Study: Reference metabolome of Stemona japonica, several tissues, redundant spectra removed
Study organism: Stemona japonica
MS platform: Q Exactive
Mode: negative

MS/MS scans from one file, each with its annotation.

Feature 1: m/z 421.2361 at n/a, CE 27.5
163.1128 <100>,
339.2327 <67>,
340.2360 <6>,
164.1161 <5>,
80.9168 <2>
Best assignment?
Not annotated.

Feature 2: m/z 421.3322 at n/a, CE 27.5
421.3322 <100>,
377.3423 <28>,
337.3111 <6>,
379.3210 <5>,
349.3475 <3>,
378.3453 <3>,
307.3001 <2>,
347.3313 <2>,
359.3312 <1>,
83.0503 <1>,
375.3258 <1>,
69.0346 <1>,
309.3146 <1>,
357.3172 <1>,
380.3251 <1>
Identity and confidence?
C26H45O4-; most likely C26H46O4 as [M-H]-. No structure assigned.
Peak assignments: m/z 421.3322 C26H45O4- precursor; m/z 379.3210 C24H43O3- loss of C2H2O; m/z 377.3423 C25H45O2- loss of CO2; m/z 359.3312 C25H43O- loss of CH2O3; m/z 349.3475 C24H45O- loss of C2O3; m/z 347.3313 C24H43O- loss of C2H2O3; m/z 337.3111 C22H41O2- loss of C4H4O2; m/z 307.3001 C21H39O-

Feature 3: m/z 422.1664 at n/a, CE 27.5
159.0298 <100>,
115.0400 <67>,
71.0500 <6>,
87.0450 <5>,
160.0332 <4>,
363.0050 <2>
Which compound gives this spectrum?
Precursor ion composition C17H28NO11-; no structure assigned.
Peak assignments: m/z 159.0298 C6H7O5-; m/z 115.0400 C5H7O3-; m/z 87.0450 C4H7O2-; m/z 71.0500 C4H7O-

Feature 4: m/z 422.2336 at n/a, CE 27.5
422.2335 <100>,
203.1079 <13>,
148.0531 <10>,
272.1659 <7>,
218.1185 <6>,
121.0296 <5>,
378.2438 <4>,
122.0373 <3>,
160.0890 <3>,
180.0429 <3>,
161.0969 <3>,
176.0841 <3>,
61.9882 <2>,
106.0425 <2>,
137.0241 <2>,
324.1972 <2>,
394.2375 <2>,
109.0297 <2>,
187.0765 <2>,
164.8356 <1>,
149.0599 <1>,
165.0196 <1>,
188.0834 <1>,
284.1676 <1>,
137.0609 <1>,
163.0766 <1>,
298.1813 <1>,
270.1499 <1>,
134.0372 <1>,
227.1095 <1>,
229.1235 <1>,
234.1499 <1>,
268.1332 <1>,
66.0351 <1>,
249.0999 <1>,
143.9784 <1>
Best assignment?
Best ion formula, uncertain: C26H32NO4-.
Peak assignments: m/z 422.2335 C26H32NO4- precursor; m/z 378.2438 C25H32NO2- loss of CO2; m/z 324.1972 C21H26NO2- loss of C5H6O2; m/z 298.1813 C19H24NO2-; m/z 272.1659 C17H22NO2-; m/z 270.1499 C17H20NO2-; m/z 234.1499 C14H20NO2-; m/z 229.1235 C15H17O2-; m/z 218.1185 C13H16NO2-; m/z 203.1079 C13H15O2-; m/z 187.0765 C12H11O2-; m/z 180.0429 C9H8O4-•; m/z 176.0841 C11H12O2-•; m/z 165.0196 C8H5O4-; m/z 163.0766 C10H11O2-; m/z 161.0969 C11H13O-; m/z 160.0890 C11H12O-•; m/z 148.0531 C9H8O2-•; m/z 137.0609 C8H9O2-; m/z 137.0241 C7H5O3-; m/z 122.0373 C7H6O2-•; m/z 121.0296 C7H5O2-; m/z 109.0297 C6H5O2-; m/z 106.0425 C7H6O-•; m/z 66.0351 C4H4N-

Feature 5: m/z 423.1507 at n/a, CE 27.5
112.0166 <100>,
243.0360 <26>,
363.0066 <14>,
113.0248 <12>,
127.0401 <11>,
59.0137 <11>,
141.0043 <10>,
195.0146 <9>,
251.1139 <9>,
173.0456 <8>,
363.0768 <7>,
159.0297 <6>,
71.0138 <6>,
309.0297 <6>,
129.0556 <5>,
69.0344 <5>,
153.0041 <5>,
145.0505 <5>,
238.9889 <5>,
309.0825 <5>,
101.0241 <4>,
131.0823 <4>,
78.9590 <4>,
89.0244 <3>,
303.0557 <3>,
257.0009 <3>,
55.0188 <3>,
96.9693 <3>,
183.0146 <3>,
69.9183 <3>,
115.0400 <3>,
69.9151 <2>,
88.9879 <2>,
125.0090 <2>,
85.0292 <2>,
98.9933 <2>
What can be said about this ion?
Best ion formula, uncertain: C17H27O12-.
Peak assignments: m/z 309.0825 C11H17O10-; m/z 251.1139 C10H19O7-; m/z 243.0360 C6H11O10-; m/z 195.0146 C5H7O8-; m/z 173.0456 C7H9O5-; m/z 159.0297 C6H7O5-; m/z 153.0041 C3H5O7-; m/z 145.0505 C6H9O4-; m/z 141.0043 C2H5O7-; m/z 129.0556 C6H9O3-; m/z 127.0401 C6H7O3-; m/z 113.0248 C5H5O3-; m/z 112.0166 C5H4O3-•; m/z 101.0241 C4H5O3-; m/z 71.0138 C3H3O2-; m/z 69.0344 C4H5O-; m/z 59.0137 C2H3O2-

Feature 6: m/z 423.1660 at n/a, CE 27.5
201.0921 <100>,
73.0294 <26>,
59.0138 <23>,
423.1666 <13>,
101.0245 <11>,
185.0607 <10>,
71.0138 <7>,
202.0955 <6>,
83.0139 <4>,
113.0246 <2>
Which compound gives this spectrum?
The ion is C21H27O9-.
Peak assignments: m/z 423.1666 C21H27O9- precursor; m/z 201.0921 C13H13O2-; m/z 185.0607 C12H9O2-; m/z 101.0245 C4H5O3-; m/z 83.0139 C4H3O2-; m/z 73.0294 C3H5O2-; m/z 71.0138 C3H3O2-; m/z 59.0138 C2H3O2-

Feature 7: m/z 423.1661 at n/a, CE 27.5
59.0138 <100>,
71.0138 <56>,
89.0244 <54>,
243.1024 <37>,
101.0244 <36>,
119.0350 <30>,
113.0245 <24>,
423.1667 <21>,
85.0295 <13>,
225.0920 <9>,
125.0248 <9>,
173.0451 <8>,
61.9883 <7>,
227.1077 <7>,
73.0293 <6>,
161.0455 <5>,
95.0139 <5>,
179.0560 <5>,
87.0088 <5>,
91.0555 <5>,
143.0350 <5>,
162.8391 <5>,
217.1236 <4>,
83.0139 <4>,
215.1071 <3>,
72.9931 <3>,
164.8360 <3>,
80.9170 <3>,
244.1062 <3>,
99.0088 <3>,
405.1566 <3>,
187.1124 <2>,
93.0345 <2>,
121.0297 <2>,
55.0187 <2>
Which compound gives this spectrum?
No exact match. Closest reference: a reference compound, CC(C)=CCc1cc(OC2OC(CO)C(O)C(O)C2O)cc(CC=C(C)C)c1C(O)C(=O)O ([M-H]- 465.2130), shifted by -42.0470 (-C3H6). That gives C21H28O9 ([M-H]-). The link is tentative.
Peak assignments: m/z 423.1667 C21H27O9- precursor; m/z 243.1024 C15H15O3-; m/z 217.1236 C14H17O2-; m/z 179.0560 C6H11O6-; m/z 143.0350 C6H7O4-; m/z 119.0350 C4H7O4-; m/z 113.0245 C5H5O3-; m/z 101.0244 C4H5O3-; m/z 95.0139 C5H3O2-; m/z 89.0244 C3H5O3-; m/z 85.0295 C4H5O2-; m/z 83.0139 C4H3O2-; m/z 73.0293 C3H5O2-; m/z 72.9931 C2HO3-; m/z 71.0138 C3H3O2-; m/z 59.0138 C2H3O2-; m/z 55.0187 C3H3O-

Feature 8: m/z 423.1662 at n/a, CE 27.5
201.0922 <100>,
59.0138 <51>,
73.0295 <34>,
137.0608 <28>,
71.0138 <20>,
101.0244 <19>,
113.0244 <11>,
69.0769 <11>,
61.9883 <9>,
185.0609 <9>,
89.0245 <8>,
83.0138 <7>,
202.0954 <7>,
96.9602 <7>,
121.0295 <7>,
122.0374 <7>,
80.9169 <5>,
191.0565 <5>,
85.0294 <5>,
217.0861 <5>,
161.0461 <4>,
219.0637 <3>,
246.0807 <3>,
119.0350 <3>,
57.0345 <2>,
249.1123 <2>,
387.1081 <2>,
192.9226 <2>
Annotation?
The ion is C21H27O9-.
Peak assignments: m/z 201.0922 C13H13O2-; m/z 191.0565 C7H11O6-; m/z 185.0609 C12H9O2-; m/z 161.0461 C6H9O5-; m/z 137.0608 C8H9O2-; m/z 121.0295 C7H5O2-; m/z 113.0244 C5H5O3-; m/z 101.0244 C4H5O3-; m/z 89.0245 C3H5O3-; m/z 85.0294 C4H5O2-; m/z 83.0138 C4H3O2-; m/z 73.0295 C3H5O2-; m/z 71.0138 C3H3O2-; m/z 59.0138 C2H3O2-

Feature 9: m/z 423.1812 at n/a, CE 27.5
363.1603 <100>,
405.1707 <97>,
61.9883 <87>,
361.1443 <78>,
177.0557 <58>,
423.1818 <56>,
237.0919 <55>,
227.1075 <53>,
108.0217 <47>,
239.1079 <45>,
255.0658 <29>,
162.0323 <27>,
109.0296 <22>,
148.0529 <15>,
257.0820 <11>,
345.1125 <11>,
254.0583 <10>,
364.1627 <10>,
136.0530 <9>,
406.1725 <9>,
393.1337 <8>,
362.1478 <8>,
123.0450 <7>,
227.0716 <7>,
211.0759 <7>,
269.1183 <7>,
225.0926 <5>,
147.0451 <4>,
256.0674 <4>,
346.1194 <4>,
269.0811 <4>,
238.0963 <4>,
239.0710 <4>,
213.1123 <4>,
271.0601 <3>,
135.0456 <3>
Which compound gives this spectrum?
The ion is C25H27O6-.
Peak assignments: m/z 423.1818 C25H27O6- precursor; m/z 405.1707 C25H25O5- loss of H2O; m/z 393.1337 C23H21O6- loss of C2H6; m/z 363.1603 C23H23O4- loss of C2H4O2; m/z 361.1443 C23H21O4- loss of C2H6O2; m/z 345.1125 C22H17O4- loss of C3H10O2; m/z 269.1183 C17H17O3-; m/z 257.0820 C15H13O4-; m/z 255.0658 C15H11O4-; m/z 239.1079 C16H15O2-; m/z 237.0919 C16H13O2-; m/z 227.1075 C15H15O2-; m/z 227.0716 C14H11O3-; m/z 225.0926 C15H13O2-; m/z 211.0759 C14H11O2-; m/z 177.0557 C10H9O3-; m/z 162.0323 C9H6O3-•; m/z 148.0529 C9H8O2-•; m/z 147.0451 C9H7O2-; m/z 123.0450 C7H7O2-; m/z 109.0296 C6H5O2-; m/z 108.0217 C6H4O2-•

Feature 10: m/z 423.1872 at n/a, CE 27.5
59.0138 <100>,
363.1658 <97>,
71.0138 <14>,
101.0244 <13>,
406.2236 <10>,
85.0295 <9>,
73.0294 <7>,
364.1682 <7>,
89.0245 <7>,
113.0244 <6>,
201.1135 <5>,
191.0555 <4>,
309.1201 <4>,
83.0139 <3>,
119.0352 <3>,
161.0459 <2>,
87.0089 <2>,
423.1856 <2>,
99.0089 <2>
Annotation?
The ion is C18H31O11-.
Peak assignments: m/z 423.1856 C18H31O11- precursor; m/z 363.1658 C16H27O9- loss of C2H4O2; m/z 309.1201 C12H21O9-; m/z 201.1135 C10H17O4-; m/z 191.0555 C7H11O6-; m/z 113.0244 C5H5O3-; m/z 101.0244 C4H5O3-; m/z 89.0245 C3H5O3-; m/z 85.0295 C4H5O2-; m/z 73.0294 C3H5O2-; m/z 71.0138 C3H3O2-; m/z 59.0138 C2H3O2-

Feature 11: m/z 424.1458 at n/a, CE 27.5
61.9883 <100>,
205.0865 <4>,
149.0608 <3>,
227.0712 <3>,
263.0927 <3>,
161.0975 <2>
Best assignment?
Formula only (level 4): ion C16H26NO12-; adduct uncertain.

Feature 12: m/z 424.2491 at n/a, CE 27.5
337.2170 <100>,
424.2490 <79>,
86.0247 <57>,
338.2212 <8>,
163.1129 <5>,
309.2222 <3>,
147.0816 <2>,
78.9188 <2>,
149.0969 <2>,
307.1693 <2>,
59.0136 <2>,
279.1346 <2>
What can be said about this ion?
Best ion formula, uncertain: C26H34NO4-.
Peak assignments: m/z 424.2490 C26H34NO4- precursor; m/z 337.2170 C23H29O2- loss of C3H5NO2; m/z 163.1129 C11H15O-; m/z 86.0247 C3H4NO2-

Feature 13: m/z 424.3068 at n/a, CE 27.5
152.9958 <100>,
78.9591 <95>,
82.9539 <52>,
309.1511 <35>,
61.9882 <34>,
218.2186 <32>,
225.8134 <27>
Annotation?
No confident match or formula.

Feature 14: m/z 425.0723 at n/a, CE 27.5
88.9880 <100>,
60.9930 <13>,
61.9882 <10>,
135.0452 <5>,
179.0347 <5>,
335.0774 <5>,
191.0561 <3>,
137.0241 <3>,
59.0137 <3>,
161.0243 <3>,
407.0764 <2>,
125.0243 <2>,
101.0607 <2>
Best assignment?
Precursor ion composition C18H17O12-; no structure assigned.
Peak assignments: m/z 335.0774 C16H15O8- loss of C2H2O4; m/z 179.0347 C9H7O4-; m/z 135.0452 C8H7O2-; m/z 88.9880 C2HO4-; m/z 60.9930 CHO3-

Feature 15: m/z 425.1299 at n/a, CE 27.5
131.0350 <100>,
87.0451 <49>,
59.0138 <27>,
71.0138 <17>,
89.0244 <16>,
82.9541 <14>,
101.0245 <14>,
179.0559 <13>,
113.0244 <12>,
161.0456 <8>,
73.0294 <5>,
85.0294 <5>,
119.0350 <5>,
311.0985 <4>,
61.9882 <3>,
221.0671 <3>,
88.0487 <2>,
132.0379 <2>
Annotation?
The ion is C16H25O13-.
Peak assignments: m/z 311.0985 C11H19O10-; m/z 179.0559 C6H11O6-; m/z 161.0456 C6H9O5-; m/z 131.0350 C5H7O4-; m/z 119.0350 C4H7O4-; m/z 113.0244 C5H5O3-; m/z 101.0245 C4H5O3-; m/z 89.0244 C3H5O3-; m/z 87.0451 C4H7O2-; m/z 85.0294 C4H5O2-; m/z 73.0294 C3H5O2-; m/z 71.0138 C3H3O2-; m/z 59.0138 C2H3O2-

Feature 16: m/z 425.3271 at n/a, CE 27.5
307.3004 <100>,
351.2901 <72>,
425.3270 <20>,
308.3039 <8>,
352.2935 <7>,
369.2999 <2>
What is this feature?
The ion is C25H45O5-.
Peak assignments: m/z 425.3270 C25H45O5- precursor; m/z 351.2901 C22H39O3- loss of C3H6O2; m/z 307.3004 C21H39O-

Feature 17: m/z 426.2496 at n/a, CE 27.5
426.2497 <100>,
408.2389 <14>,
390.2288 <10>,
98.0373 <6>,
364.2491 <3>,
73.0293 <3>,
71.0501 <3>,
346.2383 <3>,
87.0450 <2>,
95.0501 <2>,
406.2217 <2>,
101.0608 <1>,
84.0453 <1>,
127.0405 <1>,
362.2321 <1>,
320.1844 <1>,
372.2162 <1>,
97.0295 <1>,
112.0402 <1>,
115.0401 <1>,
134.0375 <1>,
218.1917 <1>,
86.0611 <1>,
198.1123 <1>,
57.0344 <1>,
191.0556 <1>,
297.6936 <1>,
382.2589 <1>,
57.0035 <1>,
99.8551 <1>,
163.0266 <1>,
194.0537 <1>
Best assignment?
The ion is C22H36NO7-.
Peak assignments: m/z 426.2497 C22H36NO7- precursor; m/z 408.2389 C22H34NO6- loss of H2O; m/z 390.2288 C22H32NO5- loss of 2 H2O; m/z 382.2589 C21H36NO5- loss of CO2; m/z 364.2491 C21H34NO4- loss of CH2O3; m/z 346.2383 C21H32NO3- loss of CH4O4; m/z 218.1917 C15H24N-; m/z 191.0556 C7H11O6-; m/z 127.0405 C6H7O3-; m/z 115.0401 C5H7O3-; m/z 112.0402 C5H6NO2-; m/z 101.0608 C5H9O2-; m/z 97.0295 C5H5O2-; m/z 95.0501 C6H7O-; m/z 87.0450 C4H7O2-; m/z 86.0611 C4H8NO-; m/z 84.0453 C4H6NO-; m/z 73.0293 C3H5O2-; m/z 71.0501 C4H7O-; m/z 57.0344 C3H5O-

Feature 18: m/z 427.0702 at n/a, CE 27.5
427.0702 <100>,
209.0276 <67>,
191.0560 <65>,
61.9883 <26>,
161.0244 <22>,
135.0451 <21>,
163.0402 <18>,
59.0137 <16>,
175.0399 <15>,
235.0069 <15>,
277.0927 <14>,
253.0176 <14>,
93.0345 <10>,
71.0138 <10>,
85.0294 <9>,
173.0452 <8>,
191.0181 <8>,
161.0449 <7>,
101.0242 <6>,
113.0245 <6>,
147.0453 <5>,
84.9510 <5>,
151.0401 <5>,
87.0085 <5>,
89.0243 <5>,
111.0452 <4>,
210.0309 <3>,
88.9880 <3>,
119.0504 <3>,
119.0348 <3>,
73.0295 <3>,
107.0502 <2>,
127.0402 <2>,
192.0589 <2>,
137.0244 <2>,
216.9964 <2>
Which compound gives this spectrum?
The ion is C18H19O10S-.
Peak assignments: m/z 427.0702 C18H19O10S- precursor; m/z 253.0176 C11H9O5S-; m/z 235.0069 C11H7O4S-; m/z 209.0276 C10H9O3S-; m/z 191.0560 C7H11O6-; m/z 191.0181 C10H7O2S-; m/z 175.0399 C10H7O3-; m/z 173.0452 C7H9O5-; m/z 163.0402 C9H7O3-; m/z 161.0449 C6H9O5-; m/z 161.0244 C9H5O3-; m/z 151.0401 C8H7O3-; m/z 147.0453 C9H7O2-; m/z 135.0451 C8H7O2-; m/z 119.0504 C8H7O-; m/z 119.0348 C4H7O4-; m/z 113.0245 C5H5O3-; m/z 111.0452 C6H7O2-; m/z 101.0242 C4H5O3-; m/z 93.0345 C6H5O-; m/z 89.0243 C3H5O3-; m/z 88.9880 C2HO4-; m/z 87.0085 C3H3O3-; m/z 85.0294 C4H5O2-; m/z 73.0295 C3H5O2-; m/z 71.0138 C3H3O2-; m/z 59.0137 C2H3O2-
